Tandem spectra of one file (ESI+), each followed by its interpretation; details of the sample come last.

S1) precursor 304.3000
304.300, 10000 C21H38N+ precursor; 91.055, 4351 C7H7+; 212.238, 2598 C14H30N+ loss of C7H8; 58.066, 1210 C3H8N+; 171.014, 500; 90.977, 288; 244.082, 278; 286.094, 254; 142.050, 205; 202.862, 195; 163.037, 180; 242.924, 172; 51.939, 134
-> Benzododecinium, CCCCCCCCCCCC[N+](C)(C)Cc1ccccc1 or a close isomer (C21H38N, [M]+). Retention time: 148 s.
Possible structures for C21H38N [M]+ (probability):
- Benzododecinium, CCCCCCCCCCCC[N+](C)(C)Cc1ccccc1, p=0.47
- other, p=0.53

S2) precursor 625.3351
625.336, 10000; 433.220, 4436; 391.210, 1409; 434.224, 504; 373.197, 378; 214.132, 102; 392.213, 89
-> Unassigned. Retention time: 150 s.

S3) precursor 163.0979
163.098, 10000 C8H11N4+ precursor; 122.072, 7476 C6H8N3+ loss of C2H3N; 54.035, 4866 C3H4N+ loss of C5H7N3; 105.034, 4700; 81.045, 4570 C4H5N2+ loss of C4H6N2; 136.087, 3174 C7H10N3+ loss of HCN; 140.082, 1323; 97.077, 840 C5H9N2+ loss of C3H2N2; 95.061, 811 C5H7N2+ loss of C3H4N2; 121.076, 570 C7H9N2+ loss of CH2N2; 121.065, 482; 113.964, 380; 98.072, 369 C4H8N3+ loss of C4H3N; 93.071, 361; 91.055, 309; 135.117, 280; 107.086, 266; 82.053, 241
-> The ion is C8H11N4+. Retention time: 165 s.

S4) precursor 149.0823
67.030, 10000 C3H3N2+ loss of C4H6N2; 149.082, 5137 C7H9N4+ precursor; 107.061, 2893 C6H7N2+ loss of CH2N2; 122.072, 2095 C6H8N3+ loss of HCN; 108.069, 1938 C6H8N2+•; 108.056, 1388 C5H6N3+ loss of C2H3N; 121.029, 1182; 109.076, 959 C6H9N2+ loss of CN2; 105.034, 861; 81.045, 858 C4H5N2+ loss of C3H4N2; 66.035, 829 C4H4N+ loss of C3H5N3; 124.968, 687; 123.965, 660; 140.082, 605; 68.050, 505 C4H6N+ loss of C3H3N3; 107.086, 443; 109.064, 418; 121.076, 415
-> The ion is C7H9N4+. Retention time: 165 s.

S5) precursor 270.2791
270.280, 10000 C17H36NO+ precursor; 158.154, 3291 C9H20NO+ loss of C8H16; 60.045, 1599 C2H6NO+; 71.086, 1531 C5H11+ loss of C12H25NO; 57.071, 1473 C4H9+; 123.042, 958; 171.181, 712
-> C17H36NO+; most likely C17H35NO as [M+H]+. No structure assigned. Retention time: 166 s.
Possible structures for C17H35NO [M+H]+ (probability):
- N,N-bis(2-ethylhexyl)formamide, CCCCC(CC)CN(C=O)CC(CC)CCCC, p=0.18
- N,N-dioctylformamide, CCCCCCCCN(C=O)CCCCCCCC, p=0.06
- N-octylnonanamide, CCCCCCCCNC(=O)CCCCCCCC, p=0.04
- other, p=0.72

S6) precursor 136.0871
136.087, 10000 C7H10N3+ precursor; 109.077, 3137 C6H9N2+ loss of HCN; 96.069, 2815; 95.061, 2593 C5H7N2+ loss of C2H3N; 93.045, 1368 C5H5N2+ loss of C2H5N; 134.072, 1332; 68.050, 1109 C4H6N+ loss of C3H4N2; 94.053, 853 C5H6N2+•; 54.035, 595 C3H4N+ loss of C4H6N2; 110.072, 369 C5H8N3+ loss of C2H2; 69.046, 363 C3H5N2+ loss of C4H5N; 108.056, 297 C5H6N3+ loss of C2H4; 119.061, 278 C7H7N2+ loss of NH3; 108.069, 273; 83.061, 233 C4H7N2+ loss of C3H3N; 91.055, 231; 55.042, 200; 95.086, 195
-> The ion is C7H10N3+. Retention time: 166 s.

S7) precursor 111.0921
111.092, 10000 C6H11N2+ precursor; 70.066, 2893 C4H8N+ loss of C2H3N; 68.050, 1050 C4H6N+ loss of C2H5N; 71.061, 756 C3H7N2+ loss of C3H4; 69.046, 648 C3H5N2+ loss of C3H6; 83.061, 458 C4H7N2+ loss of C2H4; 85.077, 394 C4H9N2+ loss of C2H2; 95.061, 389 C5H7N2+ loss of CH4; 94.066, 337 C6H8N+ loss of NH3; 84.081, 319 C5H10N+ loss of HCN; 94.029, 261; 56.050, 220 C3H6N+ loss of C3H5N; 93.070, 173; 55.055, 169 C4H7+ loss of C2H4N2; 93.045, 167; 96.069, 156; 97.010, 146; 54.035, 113
-> The ion is C6H11N2+. Retention time: 166 s.

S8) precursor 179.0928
137.082, 10000 C6H9N4+ loss of C2H2O; 95.061, 2092 C5H7N2+ loss of C3H4N2O; 179.093, 1821 C8H11N4O+ precursor; 120.056, 580 C6H6N3+ loss of C2H5NO; 136.087, 565 C7H10N3+ loss of HNCO; 110.072, 561 C5H8N3+ loss of C3H3NO; 138.103, 452; 68.050, 382; 138.086, 355; 161.083, 294; 162.103, 280; 97.077, 278; 138.066, 249; 96.057, 238; 83.061, 220
-> The ion is C8H11N4O+. Retention time: 167 s.

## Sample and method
Mass spectrometer: Q Exactive
Study design: Serum from mice infected with LCMV was profiled by untargeted LC-MS/MS using an extraction protocol with a No Phree kit.
Sample: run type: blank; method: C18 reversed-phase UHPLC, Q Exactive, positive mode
Title: Lab Serum Samples - No Phree Kit 020520
